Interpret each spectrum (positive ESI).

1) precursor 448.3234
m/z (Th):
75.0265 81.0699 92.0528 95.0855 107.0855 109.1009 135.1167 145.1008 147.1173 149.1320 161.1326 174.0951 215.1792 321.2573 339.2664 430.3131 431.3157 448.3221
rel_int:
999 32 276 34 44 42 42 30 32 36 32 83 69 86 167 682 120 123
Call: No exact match. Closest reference: Met-DCA, CSCCC(NC(=O)CCC(C)C1CCC2C3CCC4CC(O)CCC4(C)C3CC(O)C12C)C(=O)O ([M+H-H2O]+ 506.3299), shifted by -58.0055 (-C2H2O2). That gives C27H46NO2S+. The scaffold is a hypothesis. tR 5.9 min.
Peak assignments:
448.3221 precursor
430.3131 C27H44NOS+
339.2664 C24H35O+
321.2573 C24H33+
215.1792 C16H23+
174.0951 C8H16NOS+
161.1326 C12H17+
149.1320 C11H17+
147.1173 C11H15+
145.1008 C11H13+
135.1167 C10H15+
109.1009 C8H13+
107.0855 C8H11+
95.0855 C7H11+
92.0528 C3H10NS+
81.0699 C6H9+
75.0265 C3H7S+

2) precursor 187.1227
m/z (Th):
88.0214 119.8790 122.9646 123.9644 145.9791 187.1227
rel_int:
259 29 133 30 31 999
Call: Unknown. tR 7.9 min.

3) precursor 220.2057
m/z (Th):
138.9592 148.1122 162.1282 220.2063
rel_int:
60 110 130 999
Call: Composition C15H26N+; not identified further. (p = 0.98). tR 9.7 min.
Peak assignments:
220.2063 precursor
162.1282 C11H16N+
148.1122 C10H14N+

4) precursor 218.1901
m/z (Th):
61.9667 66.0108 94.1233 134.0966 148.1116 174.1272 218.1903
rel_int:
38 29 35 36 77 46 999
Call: Composition C15H24N+; not identified further. (p = 0.91). tR 9.8 min.
Peak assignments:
218.1903 precursor
174.1272 C12H16N+
148.1116 C10H14N+
134.0966 C9H12N+
Candidates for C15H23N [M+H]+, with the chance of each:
3,5,5,8,8-pentamethyl-6,7-dihydronaphthalen-2-amine, Cc1cc2c(cc1N)C(C)(C)CCC2(C)C, p=0.22
Myrmicarin 217, CCCc1c(CC)c2n3c1CCC3CCC2, p=0.14
1-ethyl-2,2,4,7-tetramethyl-3,4-dihydroquinoline, CCN1c2cc(C)ccc2C(C)CC1(C)C, p=0.10
other, p=0.54

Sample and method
Source: Rattus
Acquired on: Q Exactive
Preparation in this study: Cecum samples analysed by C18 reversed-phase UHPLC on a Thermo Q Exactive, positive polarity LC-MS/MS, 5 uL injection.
Material: cecum
Method: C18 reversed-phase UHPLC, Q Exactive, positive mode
Data set: SEED - Rat Cecum
Repository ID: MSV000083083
